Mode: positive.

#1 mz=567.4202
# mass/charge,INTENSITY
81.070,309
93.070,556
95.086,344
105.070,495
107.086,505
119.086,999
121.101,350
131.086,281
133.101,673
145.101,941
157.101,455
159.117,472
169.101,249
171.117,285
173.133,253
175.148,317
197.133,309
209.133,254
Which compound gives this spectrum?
Ion formula C40H55O2+; adduct and structure open. RT 6.9 min.
Assigned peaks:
- 209.133: C16H17+
- 197.133: C15H17+
- 175.148: C13H19+
- 173.133: C13H17+
- 171.117: C13H15+
- 169.101: C13H13+
- 159.117: C12H15+
- 157.101: C12H13+
- 145.101: C11H13+
- 133.101: C10H13+
- 131.086: C10H11+
- 121.101: C9H13+
- 119.086: C9H11+
- 107.086: C8H11+
- 105.070: C8H9+
- 95.086: C7H11+
- 93.070: C7H9+
- 81.070: C6H9+

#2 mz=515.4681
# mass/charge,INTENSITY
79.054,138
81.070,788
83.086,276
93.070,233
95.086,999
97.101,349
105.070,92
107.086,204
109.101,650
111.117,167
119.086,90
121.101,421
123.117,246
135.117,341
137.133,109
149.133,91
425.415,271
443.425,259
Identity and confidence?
Ion C31H63O5+, likely [M+H]+ of C31H62O5; structure open. RT 5.6 min.
Assigned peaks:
- 443.425: C31H55O+
- 425.415: C31H53+
- 149.133: C11H17+
- 137.133: C10H17+
- 135.117: C10H15+
- 123.117: C9H15+
- 121.101: C9H13+
- 119.086: C9H11+
- 111.117: C8H15+
- 109.101: C8H13+
- 107.086: C8H11+
- 105.070: C8H9+
- 97.101: C7H13+
- 95.086: C7H11+
- 93.070: C7H9+
- 83.086: C6H11+
- 81.070: C6H9+
- 79.054: C6H7+
Possible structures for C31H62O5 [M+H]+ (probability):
- 2-[2,2,3,3-tetrakis(2-hydroxyethyl)cyclohenicosyl]ethanol, OCCC1CCCCCCCCCCCCCCCCCCC(CCO)(CCO)C1(CCO)CCO (0.13)
- [2,2,3,3-tetrakis(hydroxymethyl)cyclohexacosyl]methanol, OCC1CCCCCCCCCCCCCCCCCCCCCCCC(CO)(CO)C1(CO)CO (0.06)
- something else (0.81)

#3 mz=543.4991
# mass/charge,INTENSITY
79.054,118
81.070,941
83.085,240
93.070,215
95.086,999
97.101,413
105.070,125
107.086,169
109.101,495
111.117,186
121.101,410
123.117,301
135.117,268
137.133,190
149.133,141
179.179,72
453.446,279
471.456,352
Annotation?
Ion C33H67O5+, likely [M+H]+ of C33H66O5; structure open. RT 6.5 min.
Assigned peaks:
- 471.456: C33H59O+
- 453.446: C33H57+
- 179.179: C13H23+
- 149.133: C11H17+
- 137.133: C10H17+
- 135.117: C10H15+
- 123.117: C9H15+
- 121.101: C9H13+
- 111.117: C8H15+
- 109.101: C8H13+
- 107.086: C8H11+
- 105.070: C8H9+
- 97.101: C7H13+
- 95.086: C7H11+
- 93.070: C7H9+
- 83.085: C6H11+
- 81.070: C6H9+
- 79.054: C6H7+
Possible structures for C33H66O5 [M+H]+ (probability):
- 2-[2,2,3,3-tetrakis(2-hydroxyethyl)cyclotricosyl]ethanol, OCCC1CCCCCCCCCCCCCCCCCCCCC(CCO)(CCO)C1(CCO)CCO (0.20)
- cyclotritriacontane-1,1,2,2,3-pentol, OC1CCCCCCCCCCCCCCCCCCCCCCCCCCCCCCC(O)(O)C1(O)O (0.10)
- [2,2,3,3-tetrakis(hydroxymethyl)cyclooctacosyl]methanol, OCC1CCCCCCCCCCCCCCCCCCCCCCCCCC(CO)(CO)C1(CO)CO (0.07)
- something else (0.63)

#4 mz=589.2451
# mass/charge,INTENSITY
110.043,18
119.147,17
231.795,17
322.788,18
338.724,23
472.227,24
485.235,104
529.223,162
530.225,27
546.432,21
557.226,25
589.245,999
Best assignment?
Not annotated. RT 7.4 min.

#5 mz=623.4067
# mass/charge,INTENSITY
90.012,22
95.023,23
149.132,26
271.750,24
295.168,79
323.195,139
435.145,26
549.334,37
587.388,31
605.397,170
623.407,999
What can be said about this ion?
Ion formula C40H56NaO4+; adduct and structure open. RT 6.4 min.
Assigned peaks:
- 623.407: C40H56NaO4+ (precursor)
- 605.397: C40H54NaO3+
- 549.334: C36H46NaO3+
- 295.168: C18H24NaO2+
- 149.132: C11H17+

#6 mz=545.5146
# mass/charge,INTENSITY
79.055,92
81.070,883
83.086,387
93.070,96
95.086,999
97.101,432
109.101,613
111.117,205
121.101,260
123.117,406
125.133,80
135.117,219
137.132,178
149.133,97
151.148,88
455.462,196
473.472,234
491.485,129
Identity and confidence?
Ion C33H69O5+, likely [M+H]+ of C33H68O5; structure open. RT 6.8 min.
Assigned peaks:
- 491.485: C33H63O2+
- 473.472: C33H61O+
- 455.462: C33H59+
- 151.148: C11H19+
- 149.133: C11H17+
- 137.132: C10H17+
- 135.117: C10H15+
- 125.133: C9H17+
- 123.117: C9H15+
- 121.101: C9H13+
- 111.117: C8H15+
- 109.101: C8H13+
- 97.101: C7H13+
- 95.086: C7H11+
- 93.070: C7H9+
- 83.086: C6H11+
- 81.070: C6H9+
- 79.055: C6H7+

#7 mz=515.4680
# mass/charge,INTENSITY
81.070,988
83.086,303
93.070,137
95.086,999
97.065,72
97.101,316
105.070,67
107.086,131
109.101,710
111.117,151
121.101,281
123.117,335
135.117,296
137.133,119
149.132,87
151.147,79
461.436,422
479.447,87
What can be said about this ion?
Ion C31H63O5+, likely [M+H]+ of C31H62O5; structure open. RT 6.3 min.
Assigned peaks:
- 479.447: C31H59O3+
- 461.436: C31H57O2+
- 151.147: C11H19+
- 149.132: C11H17+
- 137.133: C10H17+
- 135.117: C10H15+
- 123.117: C9H15+
- 121.101: C9H13+
- 111.117: C8H15+
- 109.101: C8H13+
- 107.086: C8H11+
- 105.070: C8H9+
- 97.101: C7H13+
- 97.065: C6H9O+
- 95.086: C7H11+
- 93.070: C7H9+
- 83.086: C6H11+
- 81.070: C6H9+
Possible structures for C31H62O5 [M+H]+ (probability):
- 2-[2,2,3,3-tetrakis(2-hydroxyethyl)cyclohenicosyl]ethanol, OCCC1CCCCCCCCCCCCCCCCCCC(CCO)(CCO)C1(CCO)CCO (0.12)
- [2,2,3,3-tetrakis(hydroxymethyl)cyclohexacosyl]methanol, OCC1CCCCCCCCCCCCCCCCCCCCCCCC(CO)(CO)C1(CO)CO (0.06)
- something else (0.82)

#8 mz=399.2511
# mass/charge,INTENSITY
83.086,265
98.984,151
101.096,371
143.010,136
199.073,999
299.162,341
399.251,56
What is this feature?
Tri(butoxyethyl)phosphate, C18H39O7P, [M+H]+, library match (level 2). SMILES CCCCOCCOP(=O)(OCCOCCCC)OCCOCCCC Stereochemistry is not determined. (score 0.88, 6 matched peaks). RT 5.2 min.
Assigned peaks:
- 399.251: C18H40O7P+ (precursor)
- 299.162: C12H28O6P+
- 199.073: C6H16O5P+
- 143.010: C2H8O5P+
- 101.096: C6H13O+
- 98.984: H4O4P+
- 83.086: C6H11+

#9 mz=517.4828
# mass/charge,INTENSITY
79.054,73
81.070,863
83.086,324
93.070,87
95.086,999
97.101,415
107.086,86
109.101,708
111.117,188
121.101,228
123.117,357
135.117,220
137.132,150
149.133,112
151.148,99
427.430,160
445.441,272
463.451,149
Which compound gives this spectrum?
Ion C31H65O5+, likely [M+H]+ of C31H64O5; structure open. Likely class: Fatty Acyls. RT 5.9 min.
Assigned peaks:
- 463.451: C31H59O2+
- 445.441: C31H57O+
- 427.430: C31H55+
- 151.148: C11H19+
- 149.133: C11H17+
- 137.132: C10H17+
- 135.117: C10H15+
- 123.117: C9H15+
- 121.101: C9H13+
- 111.117: C8H15+
- 109.101: C8H13+
- 107.086: C8H11+
- 97.101: C7H13+
- 95.086: C7H11+
- 93.070: C7H9+
- 83.086: C6H11+
- 81.070: C6H9+
- 79.054: C6H7+

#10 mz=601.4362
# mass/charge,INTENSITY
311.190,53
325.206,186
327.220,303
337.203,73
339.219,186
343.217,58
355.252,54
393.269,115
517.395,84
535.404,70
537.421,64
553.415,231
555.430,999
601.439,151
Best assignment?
Not annotated. RT 5.8 min.

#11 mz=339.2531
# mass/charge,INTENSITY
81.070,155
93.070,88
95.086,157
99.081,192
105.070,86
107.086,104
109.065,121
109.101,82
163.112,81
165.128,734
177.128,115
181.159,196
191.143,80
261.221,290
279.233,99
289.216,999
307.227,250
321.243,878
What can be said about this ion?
Ion C20H35O4+, likely [M+H]+ of C20H34O4; structure open. RT 5.9 min.
Assigned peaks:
- 321.243: C20H33O3+
- 307.227: C19H31O3+
- 289.216: C19H29O2+
- 279.233: C18H31O2+
- 261.221: C18H29O+
- 191.143: C13H19O+
- 181.159: C12H21O+
- 177.128: C12H17O+
- 165.128: C11H17O+
- 163.112: C11H15O+
- 109.101: C8H13+
- 109.065: C7H9O+
- 107.086: C8H11+
- 105.070: C8H9+
- 99.081: C6H11O+
- 95.086: C7H11+
- 93.070: C7H9+
- 81.070: C6H9+

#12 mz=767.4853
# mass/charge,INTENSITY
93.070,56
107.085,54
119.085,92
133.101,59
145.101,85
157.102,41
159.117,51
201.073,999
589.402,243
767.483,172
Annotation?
Ion C47H68NaO7+, likely [M+Na]+ of C47H68O7; structure open. Likely class: Prenol lipids. RT 7.6 min.
Assigned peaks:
- 767.483: C47H68NaO7+ (precursor)
- 589.402: C40H54NaO2+
- 201.073: C7H14NaO5+
- 159.117: C12H15+
- 157.102: C12H13+
- 145.101: C11H13+
- 133.101: C10H13+
- 119.085: C9H11+
- 107.085: C8H11+
- 93.070: C7H9+

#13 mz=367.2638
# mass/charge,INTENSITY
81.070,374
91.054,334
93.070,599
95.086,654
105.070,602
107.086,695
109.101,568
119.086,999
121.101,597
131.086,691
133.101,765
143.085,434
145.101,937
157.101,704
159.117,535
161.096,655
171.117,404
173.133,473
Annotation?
Ion formula C25H35O2+; adduct and structure open. RT 5.9 min.
Assigned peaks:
- 173.133: C13H17+
- 171.117: C13H15+
- 161.096: C11H13O+
- 159.117: C12H15+
- 157.101: C12H13+
- 145.101: C11H13+
- 143.085: C11H11+
- 133.101: C10H13+
- 131.086: C10H11+
- 121.101: C9H13+
- 119.086: C9H11+
- 109.101: C8H13+
- 107.086: C8H11+
- 105.070: C8H9+
- 95.086: C7H11+
- 93.070: C7H9+
- 91.054: C7H7+
- 81.070: C6H9+
Possible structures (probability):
- CC(C=O)=CC=CC=C(C)C=CC=C(C)C=CC1C(C)=CC(O)CC1(C)C as [M+H]+ (0.19)
- CC(C=O)=CC=CC=C(C)C=CC=C(C)C=CC1(O)C(C)(C)CCCC1(C)O as [M+H-H2O]+ (0.08)
- something else (0.73)

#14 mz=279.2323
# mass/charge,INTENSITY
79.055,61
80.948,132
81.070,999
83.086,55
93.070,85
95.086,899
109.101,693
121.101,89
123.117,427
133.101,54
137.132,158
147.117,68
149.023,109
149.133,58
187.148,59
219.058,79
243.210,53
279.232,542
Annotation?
Tentative: FA 18:3 (C18H30O2, [M+H]+). Double-bond position and branching are not determined. RT 6.4 min.
Assigned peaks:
- 279.232: C18H31O2+ (precursor)
- 243.210: C18H27+
- 149.133: C11H17+
- 147.117: C11H15+
- 137.132: C10H17+
- 133.101: C10H13+
- 123.117: C9H15+
- 121.101: C9H13+
- 109.101: C8H13+
- 95.086: C7H11+
- 93.070: C7H9+
- 83.086: C6H11+
- 81.070: C6H9+
- 79.055: C6H7+

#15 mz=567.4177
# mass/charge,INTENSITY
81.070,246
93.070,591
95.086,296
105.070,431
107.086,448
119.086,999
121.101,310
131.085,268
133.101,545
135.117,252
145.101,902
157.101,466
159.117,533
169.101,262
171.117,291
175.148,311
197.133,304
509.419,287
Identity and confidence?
Ion C40H55O2+, likely [M+H]+ of C40H54O2; structure open. RT 7.6 min.
Assigned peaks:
- 197.133: C15H17+
- 175.148: C13H19+
- 171.117: C13H15+
- 169.101: C13H13+
- 159.117: C12H15+
- 157.101: C12H13+
- 145.101: C11H13+
- 135.117: C10H15+
- 133.101: C10H13+
- 131.085: C10H11+
- 121.101: C9H13+
- 119.086: C9H11+
- 107.086: C8H11+
- 105.070: C8H9+
- 95.086: C7H11+
- 93.070: C7H9+
- 81.070: C6H9+
Possible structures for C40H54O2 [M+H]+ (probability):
- Diatoxanthin, CC(C#CC1=C(C)CC(O)CC1(C)C)=CC=CC(C)=CC=CC=C(C)C=CC=C(C)C=CC1=C(C)CC(O)CC1(C)C (0.11)
- something else (0.89)

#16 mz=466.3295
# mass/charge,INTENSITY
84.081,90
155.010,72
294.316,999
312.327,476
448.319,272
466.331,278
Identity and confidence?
Ion C23H49NO6P+, likely [M+H]+ of C23H48NO6P; structure open. Likely class: Glycerophospholipids. RT 5.7 min.
Assigned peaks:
- 466.331: C23H49NO6P+ (precursor)
- 448.319: C23H47NO5P+
- 312.327: C20H42NO+
- 294.316: C20H40N+
- 155.010: C3H8O5P+
- 84.081: C5H10N+

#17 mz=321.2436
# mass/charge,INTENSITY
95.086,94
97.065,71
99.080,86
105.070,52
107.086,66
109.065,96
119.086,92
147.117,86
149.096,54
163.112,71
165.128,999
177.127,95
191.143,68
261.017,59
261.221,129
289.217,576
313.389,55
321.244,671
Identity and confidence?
Ion formula C20H33O3+; adduct and structure open. RT 5.9 min.
Assigned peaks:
- 321.244: C20H33O3+ (precursor)
- 289.217: C19H29O2+
- 261.221: C18H29O+
- 191.143: C13H19O+
- 177.127: C12H17O+
- 165.128: C11H17O+
- 163.112: C11H15O+
- 149.096: C10H13O+
- 147.117: C11H15+
- 119.086: C9H11+
- 109.065: C7H9O+
- 107.086: C8H11+
- 105.070: C8H9+
- 99.080: C6H11O+
- 97.065: C6H9O+
- 95.086: C7H11+
Possible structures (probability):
- methyl (E)-9-(3-methyl-5-pentylfuran-2-yl)non-8-enoate, CCCCCc1cc(C)c(C=CCCCCCCC(=O)OC)o1 as [M+H]+ (0.27)
- methyl 9-hydroxy-9-(3-methyl-5-pentylfuran-2-yl)nonanoate, CCCCCc1cc(C)c(C(O)CCCCCCCC(=O)OC)o1 as [M+H-H2O]+ (0.06)
- something else (0.67)

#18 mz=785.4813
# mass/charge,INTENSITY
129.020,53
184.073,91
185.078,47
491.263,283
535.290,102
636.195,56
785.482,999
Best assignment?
No annotation. RT 7.1 min.

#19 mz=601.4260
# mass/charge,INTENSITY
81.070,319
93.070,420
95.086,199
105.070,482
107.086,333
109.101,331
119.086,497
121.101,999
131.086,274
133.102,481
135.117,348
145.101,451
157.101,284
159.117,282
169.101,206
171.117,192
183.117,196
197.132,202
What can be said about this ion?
Ion formula C40H57O4+; adduct and structure open. RT 6.1 min.
Assigned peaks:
- 197.132: C15H17+
- 183.117: C14H15+
- 171.117: C13H15+
- 169.101: C13H13+
- 159.117: C12H15+
- 157.101: C12H13+
- 145.101: C11H13+
- 135.117: C10H15+
- 133.102: C10H13+
- 131.086: C10H11+
- 121.101: C9H13+
- 119.086: C9H11+
- 109.101: C8H13+
- 107.086: C8H11+
- 105.070: C8H9+
- 95.086: C7H11+
- 93.070: C7H9+
- 81.070: C6H9+

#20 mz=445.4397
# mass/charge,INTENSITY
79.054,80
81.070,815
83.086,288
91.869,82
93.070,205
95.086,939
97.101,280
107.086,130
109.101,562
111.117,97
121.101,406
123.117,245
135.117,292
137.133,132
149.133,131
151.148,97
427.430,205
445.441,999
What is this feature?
Ion formula probably C31H57O+. RT 5.8 min.
Assigned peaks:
- 445.441: C31H57O+ (precursor)
- 427.430: C31H55+
- 151.148: C11H19+
- 149.133: C11H17+
- 137.133: C10H17+
- 135.117: C10H15+
- 123.117: C9H15+
- 121.101: C9H13+
- 111.117: C8H15+
- 109.101: C8H13+
- 107.086: C8H11+
- 97.101: C7H13+
- 95.086: C7H11+
- 93.070: C7H9+
- 83.086: C6H11+
- 81.070: C6H9+
- 79.054: C6H7+

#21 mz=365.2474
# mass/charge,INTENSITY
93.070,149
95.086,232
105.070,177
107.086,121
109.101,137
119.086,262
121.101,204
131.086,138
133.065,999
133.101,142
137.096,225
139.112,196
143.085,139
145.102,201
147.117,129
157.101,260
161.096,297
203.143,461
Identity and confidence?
Ion C25H33O2+, likely [M+H]+ of C25H32O2; structure open. RT 6.4 min.
Assigned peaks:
- 203.143: C14H19O+
- 161.096: C11H13O+
- 157.101: C12H13+
- 147.117: C11H15+
- 145.102: C11H13+
- 143.085: C11H11+
- 139.112: C9H15O+
- 137.096: C9H13O+
- 133.101: C10H13+
- 133.065: C9H9O+
- 131.086: C10H11+
- 121.101: C9H13+
- 119.086: C9H11+
- 109.101: C8H13+
- 107.086: C8H11+
- 105.070: C8H9+
- 95.086: C7H11+
- 93.070: C7H9+
Possible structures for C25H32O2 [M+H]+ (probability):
- CC(C=O)=CC=CC=C(C)C=CC=C(C)C=CC1=C(C)C(=O)CCC1(C)C (in silico) (0.09)
- CC(C=CC1=C(O)CCCC1(C)C)=CC=CC(C)=Cc1ccc(O)c(C)c1 (0.04)
- something else (0.87)

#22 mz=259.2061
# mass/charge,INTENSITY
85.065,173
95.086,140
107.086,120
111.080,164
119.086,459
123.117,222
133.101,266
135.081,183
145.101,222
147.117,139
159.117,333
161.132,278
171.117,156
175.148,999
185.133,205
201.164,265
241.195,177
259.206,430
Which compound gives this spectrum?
Ion formula C18H27O+; adduct and structure open. Likely class: Prenol lipids. RT 6.5 min.
Assigned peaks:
- 259.206: C18H27O+ (precursor)
- 241.195: C18H25+
- 201.164: C15H21+
- 185.133: C14H17+
- 175.148: C13H19+
- 171.117: C13H15+
- 161.132: C12H17+
- 159.117: C12H15+
- 147.117: C11H15+
- 145.101: C11H13+
- 135.081: C9H11O+
- 133.101: C10H13+
- 123.117: C9H15+
- 119.086: C9H11+
- 111.080: C7H11O+
- 107.086: C8H11+
- 95.086: C7H11+
- 85.065: C5H9O+

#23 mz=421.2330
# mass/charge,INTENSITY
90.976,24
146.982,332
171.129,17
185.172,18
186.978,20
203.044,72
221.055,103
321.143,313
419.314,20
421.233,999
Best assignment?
Ion C18H39NaO7P+, likely [M+Na]+ of C18H39O7P; structure open. RT 5.2 min.
Assigned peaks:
- 421.233: C18H39NaO7P+ (precursor)
- 321.143: C12H27NaO6P+
- 221.055: C6H15NaO5P+
- 203.044: C6H13NaO4P+
- 146.982: C2H5NaO4P+
Possible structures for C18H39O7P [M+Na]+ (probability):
- Tri(butoxyethyl)phosphate, CCCCOCCOP(=O)(OCCOCCCC)OCCOCCCC (0.17)
- something else (0.83)

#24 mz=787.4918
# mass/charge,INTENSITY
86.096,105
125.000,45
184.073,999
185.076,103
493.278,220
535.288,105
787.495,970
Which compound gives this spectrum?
Unassigned. RT 7.6 min.

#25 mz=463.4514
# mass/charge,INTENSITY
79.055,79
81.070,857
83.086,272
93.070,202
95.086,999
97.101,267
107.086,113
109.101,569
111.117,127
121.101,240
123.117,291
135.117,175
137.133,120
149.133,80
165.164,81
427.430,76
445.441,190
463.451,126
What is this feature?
Ion formula C31H59O2+; adduct and structure open. RT 5.8 min.
Assigned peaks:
- 463.451: C31H59O2+ (precursor)
- 445.441: C31H57O+
- 427.430: C31H55+
- 165.164: C12H21+
- 149.133: C11H17+
- 137.133: C10H17+
- 135.117: C10H15+
- 123.117: C9H15+
- 121.101: C9H13+
- 111.117: C8H15+
- 109.101: C8H13+
- 107.086: C8H11+
- 97.101: C7H13+
- 95.086: C7H11+
- 93.070: C7H9+
- 83.086: C6H11+
- 81.070: C6H9+
- 79.055: C6H7+

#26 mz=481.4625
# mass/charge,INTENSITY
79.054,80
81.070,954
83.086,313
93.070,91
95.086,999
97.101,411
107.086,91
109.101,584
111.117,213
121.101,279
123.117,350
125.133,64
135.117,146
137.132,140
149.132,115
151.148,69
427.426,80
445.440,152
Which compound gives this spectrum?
Ion formula C31H61O3+; adduct and structure open. RT 5.8 min.
Assigned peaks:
- 445.440: C31H57O+
- 151.148: C11H19+
- 149.132: C11H17+
- 137.132: C10H17+
- 135.117: C10H15+
- 125.133: C9H17+
- 123.117: C9H15+
- 121.101: C9H13+
- 111.117: C8H15+
- 109.101: C8H13+
- 107.086: C8H11+
- 97.101: C7H13+
- 95.086: C7H11+
- 93.070: C7H9+
- 83.086: C6H11+
- 81.070: C6H9+
- 79.054: C6H7+

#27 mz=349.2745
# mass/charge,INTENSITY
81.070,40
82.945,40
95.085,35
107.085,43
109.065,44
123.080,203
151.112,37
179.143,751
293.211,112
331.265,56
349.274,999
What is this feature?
Ion formula C22H37O3+; adduct and structure open. RT 5.7 min.
Assigned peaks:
- 349.274: C22H37O3+ (precursor)
- 331.265: C22H35O2+
- 293.211: C18H29O3+
- 179.143: C12H19O+
- 151.112: C10H15O+
- 123.080: C8H11O+
- 109.065: C7H9O+
- 107.085: C8H11+
- 95.085: C7H11+
- 81.070: C6H9+

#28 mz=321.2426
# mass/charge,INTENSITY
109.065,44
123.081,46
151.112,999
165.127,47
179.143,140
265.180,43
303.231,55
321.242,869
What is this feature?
Ion formula C20H33O3+; adduct and structure open. RT 5.1 min.
Assigned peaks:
- 321.242: C20H33O3+ (precursor)
- 303.231: C20H31O2+
- 265.180: C16H25O3+
- 179.143: C12H19O+
- 165.127: C11H17O+
- 151.112: C10H15O+
- 123.081: C8H11O+
- 109.065: C7H9O+

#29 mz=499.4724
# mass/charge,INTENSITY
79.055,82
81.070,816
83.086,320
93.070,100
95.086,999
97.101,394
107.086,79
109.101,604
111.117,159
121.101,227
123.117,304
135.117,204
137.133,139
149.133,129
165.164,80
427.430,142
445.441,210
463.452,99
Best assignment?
Ion formula C31H63O4+; adduct and structure open. RT 5.8 min.
Assigned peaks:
- 463.452: C31H59O2+
- 445.441: C31H57O+
- 427.430: C31H55+
- 165.164: C12H21+
- 149.133: C11H17+
- 137.133: C10H17+
- 135.117: C10H15+
- 123.117: C9H15+
- 121.101: C9H13+
- 111.117: C8H15+
- 109.101: C8H13+
- 107.086: C8H11+
- 97.101: C7H13+
- 95.086: C7H11+
- 93.070: C7H9+
- 83.086: C6H11+
- 81.070: C6H9+
- 79.055: C6H7+

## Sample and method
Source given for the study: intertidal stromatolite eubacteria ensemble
Mass spectrometer: Q Exactive
Preparation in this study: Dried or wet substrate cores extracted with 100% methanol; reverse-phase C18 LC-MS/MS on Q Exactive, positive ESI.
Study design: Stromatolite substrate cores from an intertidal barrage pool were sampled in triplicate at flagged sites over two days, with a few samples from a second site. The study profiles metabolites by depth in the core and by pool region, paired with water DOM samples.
Extract: methanol (100%)
Time: day 1
Material: stromatolite substrate core
Core depth: bottom
Setting: Lower of pool
Method: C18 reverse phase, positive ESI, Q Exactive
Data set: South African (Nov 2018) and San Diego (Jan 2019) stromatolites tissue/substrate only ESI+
